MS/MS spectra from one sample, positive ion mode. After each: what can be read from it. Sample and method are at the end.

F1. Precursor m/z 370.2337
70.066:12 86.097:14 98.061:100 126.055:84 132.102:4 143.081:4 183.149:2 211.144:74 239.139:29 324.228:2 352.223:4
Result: Ion C18H32N3O5+, likely [M+H]+ of C18H31N3O5; structure open. Likely class: Carboxylic acids and derivatives. Elutes at 126 s.
Ranked candidates for C18H31N3O5 [M+H]+: CCC(C)C(NC(=O)C1CCCN1C=O)C(=O)NC(CC(C)C)C(=O)O (in silico) 0.06 | CCC(C)C(NC(=O)C(NC(=O)C1CCCN1C=O)C(C)CC)C(=O)O (in silico) 0.06 | none of these 0.88
Peaks: 70.066 C4H8N+ | 86.097 C5H12N+ | 98.061 C5H8NO+ | 126.055 C6H8NO2+ | 211.144 C11H19N2O2+ | 239.139 C12H19N2O3+

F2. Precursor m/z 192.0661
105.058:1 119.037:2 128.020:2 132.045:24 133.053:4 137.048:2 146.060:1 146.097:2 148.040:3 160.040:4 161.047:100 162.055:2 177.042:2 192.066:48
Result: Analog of Quininic acid (COc1ccc2nccc(C(=O)O)c2c1); mass difference -12.0000, -C. That gives C10H9NO3 ([M+H]+). The link is tentative. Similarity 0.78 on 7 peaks. Elutes at 119 s.
Peaks: 132.045 C8H6NO+ (loss of C2H4O2) | 146.060 C9H8NO+ (loss of CH2O2) | 161.047 C9H7NO2+• | 192.066 C10H10NO3+ (precursor)

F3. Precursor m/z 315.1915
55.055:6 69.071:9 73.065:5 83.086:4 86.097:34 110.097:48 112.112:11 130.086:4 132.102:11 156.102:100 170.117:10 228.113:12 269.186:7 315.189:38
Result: Ion C15H27N2O5+, likely [M+H]+ of C15H26N2O5; structure open. Likely class: Carboxylic acids and derivatives. Elutes at 108 s.
Peaks: 55.055 C4H7+ | 69.071 C5H9+ | 73.065 C4H9O+ | 83.086 C6H11+ | 86.097 C5H12N+ | 110.097 C7H12N+ | 112.112 C7H14N+ | 130.086 C6H12NO2+ | 132.102 C6H14NO2+ | 156.102 C8H14NO2+ | 170.117 C9H16NO2+ | 269.186 C14H25N2O3+ (loss of CH2O2) | 315.189 C15H27N2O5+ (precursor)

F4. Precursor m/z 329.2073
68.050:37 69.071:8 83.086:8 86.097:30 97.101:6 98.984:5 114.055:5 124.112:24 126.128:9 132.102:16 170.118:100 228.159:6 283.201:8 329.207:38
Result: Ion C16H29N2O5+, likely [M+H]+ of C16H28N2O5; structure open. Elutes at 127 s.
Peaks: 68.050 C4H6N+ | 69.071 C5H9+ | 83.086 C6H11+ | 86.097 C5H12N+ | 97.101 C7H13+ | 114.055 C5H8NO2+ | 124.112 C8H14N+ | 126.128 C8H16N+ | 132.102 C6H14NO2+ | 170.118 C9H16NO2+ | 228.159 C12H22NO3+ | 283.201 C15H27N2O3+ (loss of CH2O2) | 329.207 C16H29N2O5+ (precursor)

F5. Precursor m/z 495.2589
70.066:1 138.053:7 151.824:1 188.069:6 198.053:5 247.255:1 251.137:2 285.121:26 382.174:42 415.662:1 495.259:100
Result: Ion C25H36N4NaO5+, likely [M+Na]+ of C25H36N4O5; structure open. Likely class: Polypeptides. Elutes at 117 s.
Ranked candidates for C25H36N4O5 [M+Na]+: CCC(C)C(NC(=O)C1CCCN1C(=O)C(Cc1ccccc1)NC(=O)C1CCCN1)C(=O)O (in silico) 0.17 | CC(C)CC(NC(=O)C1CCCN1C(=O)C(Cc1ccccc1)NC(=O)C1CCCN1)C(=O)O (in silico) 0.05 | none of these 0.78
Peaks: 138.053 C5H9NNaO2+ | 188.069 C9H11NNaO2+ | 198.053 C10H9NNaO2+ | 251.137 C11H20N2NaO3+ | 285.121 C14H18N2NaO3+ | 382.174 C19H25N3NaO4+ | 495.259 C25H36N4NaO5+ (precursor)

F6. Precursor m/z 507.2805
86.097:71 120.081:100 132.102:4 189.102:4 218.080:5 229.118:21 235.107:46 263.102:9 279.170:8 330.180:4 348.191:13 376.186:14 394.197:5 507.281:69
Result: Ion C25H39N4O7+, likely [M+H]+ of C25H38N4O7; structure open. Likely class: Polypeptides. Elutes at 124 s.
Peaks: 86.097 C5H12N+ | 120.081 C8H10N+ | 218.080 C12H12NO3+ | 229.118 C10H17N2O4+ | 235.107 C12H15N2O3+ | 263.102 C13H15N2O4+ | 279.170 C15H23N2O3+ | 348.191 C18H26N3O4+ | 376.186 C19H26N3O5+ | 394.197 C19H28N3O6+ | 507.281 C25H39N4O7+ (precursor)

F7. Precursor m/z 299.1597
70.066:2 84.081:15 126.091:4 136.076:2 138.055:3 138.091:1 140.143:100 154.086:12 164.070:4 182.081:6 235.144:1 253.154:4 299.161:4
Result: Formula only (level 4): C14H22N2O5, [M+H]+. Elutes at 123 s.
Peaks: 84.081 C5H10N+ | 140.143 C9H18N+ | 154.086 C8H12NO2+ | 182.081 C9H12NO3+ | 299.161 C14H23N2O5+ (precursor)

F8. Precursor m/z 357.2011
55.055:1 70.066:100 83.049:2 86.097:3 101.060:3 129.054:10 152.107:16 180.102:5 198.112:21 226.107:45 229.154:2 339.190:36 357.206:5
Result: Ion C17H29N2O6+, likely [M+H]+ of C17H28N2O6; structure open. Likely class: Carboxylic acids and derivatives. Elutes at 125 s.
Peaks: 70.066 C4H8N+ | 129.054 C6H9O3+ | 152.107 C9H14NO+ | 180.102 C10H14NO2+ | 198.112 C10H16NO3+ | 226.107 C11H16NO4+ | 357.206 C17H29N2O6+ (precursor)

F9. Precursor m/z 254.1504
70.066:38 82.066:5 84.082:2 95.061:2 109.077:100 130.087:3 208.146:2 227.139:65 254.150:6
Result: Ion C12H20N3O3+, likely [M+H]+ of C12H19N3O3; structure open. Likely class: Carboxylic acids and derivatives. Elutes at 120 s.
Ranked candidates for C12H19N3O3 [M+H]+: CC(C)C(NC(=O)C1CCCN1CC#N)C(=O)O (in silico) 0.16 | none of these 0.84
Peaks: 70.066 C4H8N+ | 82.066 C5H8N+ | 109.077 C6H9N2+ | 227.139 C11H19N2O3+ (loss of HCN) | 254.150 C12H20N3O3+ (precursor)

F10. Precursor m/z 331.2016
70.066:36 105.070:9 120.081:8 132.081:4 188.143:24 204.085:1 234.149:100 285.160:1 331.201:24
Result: The ion is C19H27N2O3+. Likely class: Carboxylic acids and derivatives. Elutes at 136 s.
Peaks: 70.066 C4H8N+ | 105.070 C8H9+ | 120.081 C8H10N+ | 188.143 C13H18N+ | 234.149 C14H20NO2+ (loss of C5H7NO) | 331.201 C19H27N2O3+ (precursor)

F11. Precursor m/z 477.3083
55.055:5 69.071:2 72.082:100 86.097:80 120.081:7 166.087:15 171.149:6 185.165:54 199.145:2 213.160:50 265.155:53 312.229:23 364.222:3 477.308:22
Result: Ion C25H41N4O5+, likely [M+H]+ of C25H40N4O5; structure open. Elutes at 121 s.
Ranked candidates for C25H40N4O5 [M+H]+: CCC(C)C(N)C(=O)NC(C(=O)NC(C(=O)NC(Cc1ccccc1)C(=O)O)C(C)C)C(C)C (in silico) 0.19 | CC(C)CC(N)C(=O)NC(C(=O)NC(C(=O)NC(Cc1ccccc1)C(=O)O)C(C)C)C(C)C (in silico) 0.03 | none of these 0.78
Peaks: 55.055 C4H7+ | 72.082 C4H10N+ | 86.097 C5H12N+ | 120.081 C8H10N+ | 166.087 C9H12NO2+ | 171.149 C9H19N2O+ | 185.165 C10H21N2O+ | 213.160 C11H21N2O2+ | 265.155 C14H21N2O3+ | 312.229 C16H30N3O3+ | 477.308 C25H41N4O5+ (precursor)

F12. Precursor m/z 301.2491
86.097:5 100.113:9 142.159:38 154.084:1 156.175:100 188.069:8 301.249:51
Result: Ion C16H33N2O3+, likely [M+H]+ of C16H32N2O3; structure open. Likely class: Carboxylic acids and derivatives. Elutes at 116 s.
Ranked candidates for C16H32N2O3 [M+H]+: CCCCCCCCCNCC(=O)NC(C(=O)O)C(C)C 0.16 | none of these 0.84
Peaks: 86.097 C5H12N+ | 100.113 C6H14N+ | 142.159 C9H20N+ | 156.175 C10H22N+ | 301.249 C16H33N2O3+ (precursor)

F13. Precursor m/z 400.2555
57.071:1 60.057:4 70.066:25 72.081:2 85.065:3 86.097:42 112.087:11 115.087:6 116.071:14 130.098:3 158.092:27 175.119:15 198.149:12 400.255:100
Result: Ion C18H34N5O5+, likely [M+H]+ of C18H33N5O5; structure open. Elutes at 136 s.
Peaks: 70.066 C4H8N+ | 72.081 C4H10N+ | 85.065 C5H9O+ | 86.097 C5H12N+ | 112.087 C5H10N3+ | 115.087 C5H11N2O+ | 116.071 C5H10NO2+ | 130.098 C5H12N3O+ | 158.092 C6H12N3O2+ | 175.119 C6H15N4O2+ | 198.149 C11H20NO2+ | 400.255 C18H34N5O5+ (precursor)

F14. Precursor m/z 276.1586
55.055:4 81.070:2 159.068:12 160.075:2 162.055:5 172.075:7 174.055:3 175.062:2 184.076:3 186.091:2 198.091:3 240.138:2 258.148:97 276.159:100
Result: Ion C16H22NO3+, likely [M+H]+ of C16H21NO3; structure open. Likely class: Quinolines and derivatives. Elutes at 123 s.
Peaks: 55.055 C4H7+ | 159.068 C10H9NO+• | 162.055 C9H8NO2+ | 172.075 C11H10NO+ | 258.148 C16H20NO2+ (loss of H2O) | 276.159 C16H22NO3+ (precursor)

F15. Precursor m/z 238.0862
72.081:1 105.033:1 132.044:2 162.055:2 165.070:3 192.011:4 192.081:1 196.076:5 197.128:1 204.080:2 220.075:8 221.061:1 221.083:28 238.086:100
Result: The ion is C15H12NO2+. Elutes at 130 s.
Peaks: 132.044 C8H6NO+ | 162.055 C9H8NO2+ (loss of C6H4) | 165.070 C13H9+ (loss of C2H3NO2) | 192.081 C14H10N+ (loss of CH2O2) | 196.076 C13H10NO+ (loss of C2H2O) | 220.075 C15H10NO+ (loss of H2O) | 221.083 C15H11NO+• | 238.086 C15H12NO2+ (precursor)

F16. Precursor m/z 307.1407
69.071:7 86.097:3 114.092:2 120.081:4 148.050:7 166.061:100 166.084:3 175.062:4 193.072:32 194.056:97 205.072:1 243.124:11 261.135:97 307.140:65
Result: Ion C14H19N4O4+, likely [M+H]+ of C14H18N4O4; structure open. Likely class: Carboxylic acids and derivatives. Elutes at 122 s.
Ranked candidates for C14H18N4O4 [M+H]+: CCC(C)C(NC(=O)c1cc(C)c2c(=O)[nH][nH]c2n1)C(=O)O (in silico) 0.14 | none of these 0.86
Peaks: 69.071 C5H9+ | 148.050 C7H6N3O+ | 166.061 C7H8N3O2+ | 193.072 C8H9N4O2+ | 194.056 C8H8N3O3+ | 243.124 C13H15N4O+ (loss of CH2O2 + H2O) | 261.135 C13H17N4O2+ (loss of CH2O2) | 307.140 C14H19N4O4+ (precursor)

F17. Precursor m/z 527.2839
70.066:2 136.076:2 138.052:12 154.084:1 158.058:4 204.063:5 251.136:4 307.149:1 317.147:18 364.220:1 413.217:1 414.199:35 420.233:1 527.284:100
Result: Ion C26H40N4NaO6+, likely [M+Na]+ of C26H40N4O6; structure open. Elutes at 108 s.
Ranked candidates for C26H40N4O6 [M+Na]+: CCC(C)C(NC(=O)C1CCCN1C(=O)C(NC(=O)C(N)Cc1ccc(O)cc1)C(C)CC)C(=O)O 0.12 | CCC(C)C(NC(=O)C1CCCN1C(=O)C(CC(C)C)NC(=O)C(N)Cc1ccc(O)cc1)C(=O)O (in silico) 0.03 | none of these 0.85
Peaks: 70.066 C4H8N+ | 136.076 C8H10NO+ | 138.052 C5H9NNaO2+ | 158.058 C8H9NNaO+ | 204.063 C9H11NNaO3+ | 251.136 C11H20N2NaO3+ | 317.147 C15H22N2NaO4+ | 414.199 C20H29N3NaO5+ | 527.284 C26H40N4NaO6+ (precursor)

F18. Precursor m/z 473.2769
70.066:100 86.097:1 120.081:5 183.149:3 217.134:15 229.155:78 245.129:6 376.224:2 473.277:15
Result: The ion is C25H37N4O5+. Elutes at 116 s.
Peaks: 70.066 C4H8N+ | 120.081 C8H10N+ | 217.134 C13H17N2O+ | 229.155 C11H21N2O3+ | 245.129 C14H17N2O2+ | 473.277 C25H37N4O5+ (precursor)

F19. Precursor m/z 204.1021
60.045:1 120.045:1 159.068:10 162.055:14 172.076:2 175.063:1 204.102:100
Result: Ion C12H14NO2+, likely [M+H]+ of C12H13NO2; structure open. Elutes at 113 s.
Peaks: 60.045 C2H6NO+ | 120.045 C7H6NO+ (loss of C5H8O) | 159.068 C10H9NO+• | 162.055 C9H8NO2+ (loss of C3H6) | 172.076 C11H10NO+ (loss of CH4O) | 204.102 C12H14NO2+ (precursor)

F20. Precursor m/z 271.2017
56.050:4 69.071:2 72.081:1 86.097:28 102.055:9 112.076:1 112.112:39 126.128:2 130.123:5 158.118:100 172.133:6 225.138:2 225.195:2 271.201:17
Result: Ion C14H27N2O3+, likely [M+H]+ of C14H26N2O3; structure open. Likely class: Carboxylic acids and derivatives. Elutes at 113 s.
Ranked candidates for C14H26N2O3 [M+H]+: CC(C)CC(NC(C)C(=O)NC1CCCC1)C(=O)O 0.45 | CC(C)CC(NC(C)C(=O)N1CCCCC1)C(=O)O 0.19 | none of these 0.36
Peaks: 56.050 C3H6N+ | 86.097 C5H12N+ | 102.055 C4H8NO2+ | 112.112 C7H14N+ | 130.123 C7H16NO+ | 158.118 C8H16NO2+ | 172.133 C9H18NO2+ (loss of C5H9NO) | 271.201 C14H27N2O3+ (precursor)

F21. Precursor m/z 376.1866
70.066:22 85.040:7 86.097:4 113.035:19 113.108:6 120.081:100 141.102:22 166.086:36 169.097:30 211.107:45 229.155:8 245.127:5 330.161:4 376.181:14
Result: Ion C19H26N3O5+, likely [M+H]+ of C19H25N3O5; structure open. Likely class: Carboxylic acids and derivatives. Elutes at 129 s.
Ranked candidates for C19H25N3O5 [M+H]+: CC(C)CC1NC(=O)C(CC(=O)NC(Cc2ccccc2)C(=O)O)NC1=O (in silico) 0.22 | none of these 0.78
Peaks: 70.066 C4H8N+ | 85.040 C3H5N2O+ | 113.035 C4H5N2O2+ | 113.108 C6H13N2+ | 120.081 C8H10N+ | 141.102 C7H13N2O+ | 166.086 C9H12NO2+ | 169.097 C8H13N2O2+ | 211.107 C10H15N2O3+ | 229.155 C11H21N2O3+

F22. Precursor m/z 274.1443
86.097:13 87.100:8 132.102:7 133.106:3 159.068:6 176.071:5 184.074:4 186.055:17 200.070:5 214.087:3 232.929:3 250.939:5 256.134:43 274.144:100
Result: Ion C16H20NO3+, likely [M+H]+ of C16H19NO3; structure open. Likely class: Quinolines and derivatives. Elutes at 121 s.
Peaks: 86.097 C5H12N+ | 132.102 C6H14NO2+ | 159.068 C10H9NO+• | 176.071 C10H10NO2+ (loss of C6H10O) | 186.055 C11H8NO2+ (loss of C5H12O) | 200.070 C12H10NO2+ (loss of C4H10O) | 214.087 C13H12NO2+ (loss of C3H8O) | 256.134 C16H18NO2+ (loss of H2O) | 274.144 C16H20NO3+ (precursor)

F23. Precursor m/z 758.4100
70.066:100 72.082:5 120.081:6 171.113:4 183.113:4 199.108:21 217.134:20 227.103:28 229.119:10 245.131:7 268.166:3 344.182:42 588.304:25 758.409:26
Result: Ion C37H56N7O10+, likely [M+H]+ of C37H55N7O10; structure open. Likely class: Carboxylic acids and derivatives. Elutes at 118 s.
Ranked candidates for C37H55N7O10 [M+H]+: CC(NC(=O)C(N)C(C)C)C(=O)N1CCCC1C(=O)NC(Cc1ccccc1)C(=O)N1CCCC1C(=O)NC(CCC(=O)O)C(=O)NC(C(=O)O)C(C)C (in silico) 0.19 | none of these 0.81
Peaks: 70.066 C4H8N+ | 72.082 C4H10N+ | 120.081 C8H10N+ | 199.108 C9H15N2O3+ | 217.134 C13H17N2O+ | 227.103 C10H15N2O4+ | 229.119 C10H17N2O4+ | 588.304 C29H42N5O8+ | 758.409 C37H56N7O10+ (precursor)

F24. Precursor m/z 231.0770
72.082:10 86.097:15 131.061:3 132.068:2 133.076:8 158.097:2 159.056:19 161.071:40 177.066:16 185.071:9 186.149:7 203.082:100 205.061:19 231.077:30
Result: The ion is C12H11N2O3+. Elutes at 118 s.
Peaks: 133.076 C8H9N2+ (loss of C4H2O3) | 159.056 C9H7N2O+ (loss of C3H4O2) | 161.071 C9H9N2O+ (loss of C3H2O2) | 177.066 C9H9N2O2+ (loss of C3H2O) | 185.071 C11H9N2O+ (loss of CH2O2) | 203.082 C11H11N2O2+ (loss of CO) | 205.061 C10H9N2O3+ (loss of C2H2) | 231.077 C12H11N2O3+ (precursor)

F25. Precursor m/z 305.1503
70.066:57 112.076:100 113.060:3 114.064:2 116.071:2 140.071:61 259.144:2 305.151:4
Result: Ion C16H21N2O4+, likely [M+H]+ of C16H20N2O4; structure open. Likely class: Carboxylic acids and derivatives. Elutes at 114 s.
Ranked candidates for C16H20N2O4 [M+H]+: CC(=O)N1CCCC1C(=O)NC(Cc1ccccc1)C(=O)O 0.19 | CC(=O)NC(Cc1ccccc1)C(=O)N1CCCC1C(=O)O 0.05 | none of these 0.76
Peaks: 70.066 C4H8N+ | 112.076 C6H10NO+ | 140.071 C7H10NO2+ | 305.151 C16H21N2O4+ (precursor)

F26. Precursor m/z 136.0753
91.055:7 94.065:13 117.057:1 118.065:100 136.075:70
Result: The ion is C8H10NO+. Possibly formed in the source. Elutes at 123 s.
Peaks: 91.055 C7H7+ (loss of CH3NO) | 94.065 C6H8N+ (loss of C2H2O) | 118.065 C8H8N+ (loss of H2O) | 136.075 C8H10NO+ (precursor)

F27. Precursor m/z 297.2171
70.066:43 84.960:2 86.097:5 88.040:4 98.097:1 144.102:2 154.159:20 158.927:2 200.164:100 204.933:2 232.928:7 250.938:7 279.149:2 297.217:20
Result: The ion is C16H29N2O3+. Likely class: Carboxylic acids and derivatives. Elutes at 135 s.
Peaks: 70.066 C4H8N+ | 86.097 C5H12N+ | 154.159 C10H20N+ | 200.164 C11H22NO2+ (loss of C5H7NO) | 297.217 C16H29N2O3+ (precursor)

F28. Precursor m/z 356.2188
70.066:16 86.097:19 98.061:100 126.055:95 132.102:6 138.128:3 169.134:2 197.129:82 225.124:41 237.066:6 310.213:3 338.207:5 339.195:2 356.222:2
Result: Ion C17H30N3O5+, likely [M+H]+ of C17H29N3O5; structure open. Elutes at 114 s.
Ranked candidates for C17H29N3O5 [M+H]+: CC(C)CC(NC(=O)C(NC(=O)C1CCCN1C=O)C(C)C)C(=O)O (in silico) 0.13 | CCC(C)C(NC(=O)C(NC(=O)C1CCCN1C=O)C(C)C)C(=O)O (in silico) 0.10 | none of these 0.77
Peaks: 70.066 C4H8N+ | 86.097 C5H12N+ | 98.061 C5H8NO+ | 126.055 C6H8NO2+ | 132.102 C6H14NO2+ | 197.129 C10H17N2O2+ | 225.124 C11H17N2O3+ | 338.207 C17H28N3O4+ (loss of H2O) | 356.222 C17H30N3O5+ (precursor)

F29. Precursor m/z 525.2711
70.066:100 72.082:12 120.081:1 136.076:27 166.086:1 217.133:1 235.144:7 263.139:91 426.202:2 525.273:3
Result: The ion is C28H37N4O6+. Elutes at 110 s.
Peaks: 70.066 C4H8N+ | 72.082 C4H10N+ | 136.076 C8H10NO+ | 235.144 C13H19N2O2+ | 263.139 C14H19N2O3+ | 525.273 C28H37N4O6+ (precursor)

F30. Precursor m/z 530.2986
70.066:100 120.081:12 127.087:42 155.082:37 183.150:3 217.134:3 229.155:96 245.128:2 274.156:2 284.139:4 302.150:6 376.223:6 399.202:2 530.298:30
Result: Ion C27H40N5O6+, likely [M+H]+ of C27H39N5O6; structure open. Likely class: Polypeptides. Elutes at 121 s.
Ranked candidates for C27H39N5O6 [M+H]+: CCC(C)C(NC(=O)C1CCCN1C(=O)C(Cc1ccccc1)NC(=O)C1CCCN1C(=O)CN)C(=O)O 0.49 | CC(C)CC(NC(=O)C1CCCN1C(=O)C(Cc1ccccc1)NC(=O)C1CCCN1C(=O)CN)C(=O)O 0.21 | none of these 0.30
Peaks: 70.066 C4H8N+ | 120.081 C8H10N+ | 127.087 C6H11N2O+ | 155.082 C7H11N2O2+ | 229.155 C11H21N2O3+ | 284.139 C16H18N3O2+ | 302.150 C16H20N3O3+ | 376.223 C20H30N3O4+ | 530.298 C27H40N5O6+ (precursor)

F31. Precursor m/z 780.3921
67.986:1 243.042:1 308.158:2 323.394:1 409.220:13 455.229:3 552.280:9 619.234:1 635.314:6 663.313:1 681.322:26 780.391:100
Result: Ion C37H55N7NaO10+, likely [M+Na]+ of C37H55N7O10; structure open. Likely class: Carboxylic acids and derivatives. Elutes at 119 s.
Ranked candidates for C37H55N7O10 [M+Na]+: CC(NC(=O)C(N)C(C)C)C(=O)N1CCCC1C(=O)NC(Cc1ccccc1)C(=O)N1CCCC1C(=O)NC(CCC(=O)O)C(=O)NC(C(=O)O)C(C)C (in silico) 0.21 | none of these 0.79
Peaks: 308.158 C13H23N3NaO4+ | 635.314 C28H46N5NaO10+• | 681.322 C32H46N6NaO9+ (loss of C5H9NO) | 780.391 C37H55N7NaO10+ (precursor)

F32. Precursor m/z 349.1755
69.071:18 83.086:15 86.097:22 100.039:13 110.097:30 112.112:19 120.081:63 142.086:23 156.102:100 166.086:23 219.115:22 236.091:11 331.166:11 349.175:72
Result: Ion C18H25N2O5+, likely [M+H]+ of C18H24N2O5; structure open. Likely class: Carboxylic acids and derivatives. Elutes at 124 s.
Peaks: 69.071 C5H9+ | 83.086 C6H11+ | 86.097 C5H12N+ | 100.039 C4H6NO2+ | 110.097 C7H12N+ | 112.112 C7H14N+ | 120.081 C8H10N+ | 142.086 C7H12NO2+ | 156.102 C8H14NO2+ | 166.086 C9H12NO2+ | 331.166 C18H23N2O4+ (loss of H2O) | 349.175 C18H25N2O5+ (precursor)

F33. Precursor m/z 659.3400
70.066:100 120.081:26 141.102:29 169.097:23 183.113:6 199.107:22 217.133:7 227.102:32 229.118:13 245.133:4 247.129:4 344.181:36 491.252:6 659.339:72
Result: Ion C32H47N6O9+, likely [M+H]+ of C32H46N6O9; structure open. Elutes at 110 s.
Ranked candidates for C32H46N6O9 [M+H]+: CC(N)C(=O)N1CCCC1C(=O)NC(Cc1ccccc1)C(=O)N1CCCC1C(=O)NC(CCC(=O)O)C(=O)NC(C(=O)O)C(C)C (in silico) 0.24 | none of these 0.76
Peaks: 70.066 C4H8N+ | 120.081 C8H10N+ | 141.102 C7H13N2O+ | 169.097 C8H13N2O2+ | 183.113 C9H15N2O2+ | 199.107 C9H15N2O3+ | 217.133 C13H17N2O+ | 227.102 C10H15N2O4+ | 229.118 C10H17N2O4+ | 245.133 C19H17+ | 344.181 C15H26N3O6+ | 659.339 C32H47N6O9+ (precursor)

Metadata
Organism: Pseudomonas aeruginosa
Mass spectrometer: Q Exactive Focus
Study design: Training dataset for computational metabolomics workshops. Pseudomonas aeruginosa PA14 wild type is compared with an M1 mutant, alongside medium controls and pooled QC samples.
Preparation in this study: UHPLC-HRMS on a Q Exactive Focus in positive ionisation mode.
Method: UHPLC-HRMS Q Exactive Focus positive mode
Genotype: wild type
Strain: PA14
Study: PA M1 PA14 dataset workshop material
